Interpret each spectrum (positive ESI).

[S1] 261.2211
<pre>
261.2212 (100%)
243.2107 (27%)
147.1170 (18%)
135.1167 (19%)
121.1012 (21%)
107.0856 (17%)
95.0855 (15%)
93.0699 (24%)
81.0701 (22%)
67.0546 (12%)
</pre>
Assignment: Composition C18H29O+; not identified further. RT = 5.1 min.
Peak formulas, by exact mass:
- 67.0546 C5H7+
- 81.0701 C6H9+
- 93.0699 C7H9+
- 95.0855 C7H11+
- 107.0856 C8H11+
- 121.1012 C9H13+
- 135.1167 C10H15+
- 147.1170 C11H15+
- 243.2107 C18H27+
- 261.2212 precursor

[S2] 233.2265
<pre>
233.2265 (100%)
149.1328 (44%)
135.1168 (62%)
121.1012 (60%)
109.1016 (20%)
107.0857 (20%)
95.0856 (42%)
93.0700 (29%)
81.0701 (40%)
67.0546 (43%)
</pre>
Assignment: Composition C17H29+; not identified further. RT = 5.2 min.
Peak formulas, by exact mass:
- 67.0546 C5H7+
- 81.0701 C6H9+
- 93.0700 C7H9+
- 95.0856 C7H11+
- 107.0857 C8H11+
- 109.1016 C8H13+
- 121.1012 C9H13+
- 135.1168 C10H15+
- 149.1328 C11H17+
- 233.2265 precursor

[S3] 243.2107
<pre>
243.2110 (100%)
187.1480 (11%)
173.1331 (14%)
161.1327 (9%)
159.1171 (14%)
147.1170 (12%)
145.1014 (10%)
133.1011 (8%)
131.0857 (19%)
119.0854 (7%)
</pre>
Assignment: Composition C18H27+; not identified further. RT = 5.2 min.
Peak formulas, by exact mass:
- 119.0854 C9H11+
- 131.0857 C10H11+
- 133.1011 C10H13+
- 145.1014 C11H13+
- 147.1170 C11H15+
- 159.1171 C12H15+
- 161.1327 C12H17+
- 173.1331 C13H17+
- 187.1480 C14H19+
- 243.2110 precursor

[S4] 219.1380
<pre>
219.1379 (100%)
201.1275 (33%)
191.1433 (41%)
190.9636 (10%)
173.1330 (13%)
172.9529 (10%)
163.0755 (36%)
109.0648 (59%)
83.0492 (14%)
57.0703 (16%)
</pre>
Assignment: Composition C14H19O2+; not identified further. RT = 4.8 min.
Peak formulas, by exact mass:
- 57.0703 C4H9+
- 83.0492 C5H7O+
- 109.0648 C7H9O+
- 163.0755 C10H11O2+
- 173.1330 C13H17+
- 191.1433 C13H19O+
- 201.1275 C14H17O+
- 219.1379 precursor

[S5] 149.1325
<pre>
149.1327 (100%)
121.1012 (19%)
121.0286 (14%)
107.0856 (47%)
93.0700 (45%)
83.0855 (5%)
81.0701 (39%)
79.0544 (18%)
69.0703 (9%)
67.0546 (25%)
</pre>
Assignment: Composition C11H17+; not identified further. Possibly formed in the source. RT = 5.2 min.
Peak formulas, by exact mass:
- 67.0546 C5H7+
- 69.0703 C5H9+
- 79.0544 C6H7+
- 81.0701 C6H9+
- 83.0855 C6H11+
- 93.0700 C7H9+
- 107.0856 C8H11+
- 121.1012 C9H13+
- 149.1327 precursor

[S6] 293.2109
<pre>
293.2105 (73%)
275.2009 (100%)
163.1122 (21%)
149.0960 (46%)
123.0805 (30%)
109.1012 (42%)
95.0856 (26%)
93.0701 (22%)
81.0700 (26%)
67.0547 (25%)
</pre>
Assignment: Composition C18H29O3+; not identified further. RT = 4.9 min.
Peak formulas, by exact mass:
- 67.0547 C5H7+
- 81.0700 C6H9+
- 93.0701 C7H9+
- 95.0856 C7H11+
- 109.1012 C8H13+
- 123.0805 C8H11O+
- 149.0960 C10H13O+
- 163.1122 C11H15O+
- 275.2009 C18H27O2+
- 293.2105 precursor

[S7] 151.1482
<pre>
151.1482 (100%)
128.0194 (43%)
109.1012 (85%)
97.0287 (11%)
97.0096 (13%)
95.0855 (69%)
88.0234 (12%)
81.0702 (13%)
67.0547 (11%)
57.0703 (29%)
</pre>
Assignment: Composition C11H19+; not identified further. RT = 4.8 min.
Peak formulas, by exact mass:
- 57.0703 C4H9+
- 67.0547 C5H7+
- 81.0702 C6H9+
- 95.0855 C7H11+
- 109.1012 C8H13+
- 151.1482 precursor

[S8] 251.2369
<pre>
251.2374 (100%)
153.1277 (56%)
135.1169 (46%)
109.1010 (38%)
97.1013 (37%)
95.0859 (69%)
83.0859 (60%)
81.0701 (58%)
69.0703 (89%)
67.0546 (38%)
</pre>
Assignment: Composition C17H31O+; not identified further. RT = 5.2 min.
Peak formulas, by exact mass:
- 67.0546 C5H7+
- 69.0703 C5H9+
- 81.0701 C6H9+
- 83.0859 C6H11+
- 95.0859 C7H11+
- 97.1013 C7H13+
- 109.1010 C8H13+
- 135.1169 C10H15+
- 153.1277 C10H17O+
- 251.2374 precursor

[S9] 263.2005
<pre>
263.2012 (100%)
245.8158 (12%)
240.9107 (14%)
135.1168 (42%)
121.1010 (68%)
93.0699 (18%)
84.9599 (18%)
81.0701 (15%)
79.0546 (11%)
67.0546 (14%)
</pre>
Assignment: Composition C17H27O2+; not identified further. RT = 4.9 min.
Peak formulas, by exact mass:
- 67.0546 C5H7+
- 79.0546 C6H7+
- 81.0701 C6H9+
- 93.0699 C7H9+
- 121.1010 C9H13+
- 135.1168 C10H15+
- 263.2012 precursor

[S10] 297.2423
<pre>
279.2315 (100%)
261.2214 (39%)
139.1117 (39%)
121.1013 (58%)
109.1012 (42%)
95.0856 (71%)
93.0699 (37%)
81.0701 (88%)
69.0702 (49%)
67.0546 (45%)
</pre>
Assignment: Composition C18H33O3+; not identified further. RT = 5.1 min.
Peak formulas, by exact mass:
- 67.0546 C5H7+
- 69.0702 C5H9+
- 81.0701 C6H9+
- 93.0699 C7H9+
- 95.0856 C7H11+
- 109.1012 C8H13+
- 121.1013 C9H13+
- 139.1117 C9H15O+
- 261.2214 C18H29O+
- 279.2315 C18H31O2+

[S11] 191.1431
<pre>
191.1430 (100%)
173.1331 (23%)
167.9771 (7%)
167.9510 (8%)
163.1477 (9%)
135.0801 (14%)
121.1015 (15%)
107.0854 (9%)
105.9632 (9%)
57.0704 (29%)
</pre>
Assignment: Composition C13H19O+; not identified further. RT = 4.8 min.
Peak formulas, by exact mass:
- 57.0704 C4H9+
- 107.0854 C8H11+
- 121.1015 C9H13+
- 135.0801 C9H11O+
- 163.1477 C12H19+
- 173.1331 C13H17+
- 191.1430 precursor

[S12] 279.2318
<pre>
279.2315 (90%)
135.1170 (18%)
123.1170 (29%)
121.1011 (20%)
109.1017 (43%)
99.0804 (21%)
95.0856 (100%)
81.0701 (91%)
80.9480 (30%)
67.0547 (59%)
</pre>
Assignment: Composition C18H31O2+; not identified further. Likely class: Fatty Acyls. Possibly an in-source product of S10. RT = 5.1 min.
Peak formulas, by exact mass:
- 67.0547 C5H7+
- 81.0701 C6H9+
- 95.0856 C7H11+
- 99.0804 C6H11O+
- 109.1017 C8H13+
- 121.1011 C9H13+
- 123.1170 C9H15+
- 135.1170 C10H15+
- 279.2315 precursor

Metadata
Mass spectrometer: Q Exactive
Study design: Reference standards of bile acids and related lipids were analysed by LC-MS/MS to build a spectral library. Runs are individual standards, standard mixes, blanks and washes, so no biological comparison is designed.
Run type: standard
Method: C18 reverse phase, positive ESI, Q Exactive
Data set: ONR Primary Bile acids
